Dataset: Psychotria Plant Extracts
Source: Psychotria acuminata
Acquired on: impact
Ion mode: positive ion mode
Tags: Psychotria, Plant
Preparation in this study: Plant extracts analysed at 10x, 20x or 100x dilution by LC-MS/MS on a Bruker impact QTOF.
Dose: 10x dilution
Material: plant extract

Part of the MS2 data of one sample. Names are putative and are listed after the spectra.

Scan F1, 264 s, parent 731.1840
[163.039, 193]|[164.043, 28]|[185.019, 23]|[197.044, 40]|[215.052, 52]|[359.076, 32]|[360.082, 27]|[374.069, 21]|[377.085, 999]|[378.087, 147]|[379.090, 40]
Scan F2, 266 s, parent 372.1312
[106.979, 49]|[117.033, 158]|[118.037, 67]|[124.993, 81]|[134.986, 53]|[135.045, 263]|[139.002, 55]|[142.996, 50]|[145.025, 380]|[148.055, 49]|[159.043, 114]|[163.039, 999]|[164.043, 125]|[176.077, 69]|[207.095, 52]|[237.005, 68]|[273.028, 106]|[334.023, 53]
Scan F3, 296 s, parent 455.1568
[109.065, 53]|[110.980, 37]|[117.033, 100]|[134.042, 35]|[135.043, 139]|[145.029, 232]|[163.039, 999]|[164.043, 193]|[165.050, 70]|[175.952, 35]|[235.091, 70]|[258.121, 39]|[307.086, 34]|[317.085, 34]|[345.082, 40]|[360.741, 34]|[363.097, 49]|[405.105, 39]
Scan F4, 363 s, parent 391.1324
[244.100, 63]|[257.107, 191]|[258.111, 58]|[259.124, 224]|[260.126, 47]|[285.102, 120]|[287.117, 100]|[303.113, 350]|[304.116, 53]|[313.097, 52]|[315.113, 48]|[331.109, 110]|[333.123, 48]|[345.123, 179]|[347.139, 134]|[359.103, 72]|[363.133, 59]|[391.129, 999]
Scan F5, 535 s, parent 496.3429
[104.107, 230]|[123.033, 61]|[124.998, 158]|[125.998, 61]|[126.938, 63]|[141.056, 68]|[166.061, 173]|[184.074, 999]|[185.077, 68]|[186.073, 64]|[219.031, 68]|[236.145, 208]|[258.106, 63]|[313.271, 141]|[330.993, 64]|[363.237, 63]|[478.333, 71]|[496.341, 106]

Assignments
F1 (731.1840): Ion formula C32H36NaO18+; adduct and structure open. Confidence 1.00.
Peak formulas, by exact mass: 377.085 C16H18NaO9+ | 215.052 C7H12NaO6+ | 197.044 C9H9O5+ | 163.039 C9H7O3+
F2 (372.1312): Ion formula C16H22NO9+; adduct and structure open.
Peak formulas, by exact mass: 163.039 C9H7O3+ | 117.033 C8H5O+
F3 (455.1568): Ion formula C21H27O11+; adduct and structure open.
Peak formulas, by exact mass: 163.039 C9H7O3+ | 145.029 C9H5O2+ | 117.033 C8H5O+ | 109.065 C7H9O+
F4 (391.1324): Ion C22H19N2O5+, likely [M+H]+ of C22H18N2O5; structure open.
Peak formulas, by exact mass: 391.129 C22H19N2O5+ precursor | 363.133 C21H19N2O4+ | 359.103 C21H15N2O4+ | 347.139 C21H19N2O3+ | 345.123 C21H17N2O3+ | 333.123 C20H17N2O3+ | 331.109 C20H15N2O3+ | 315.113 C20H15N2O2+ | 313.097 C20H13N2O2+ | 303.113 C19H15N2O2+ | 287.117 C19H15N2O+ | 285.102 C19H13N2O+ | 259.124 C18H15N2+ | 257.107 C18H13N2+ | 244.100 C17H12N2+•
F5 (496.3429): Ion formula C24H51NO7P+; adduct and structure open. Confidence 0.98.
Peak formulas, by exact mass: 496.341 C24H51NO7P+ precursor | 184.074 C5H15NO4P+ | 104.107 C5H14NO+
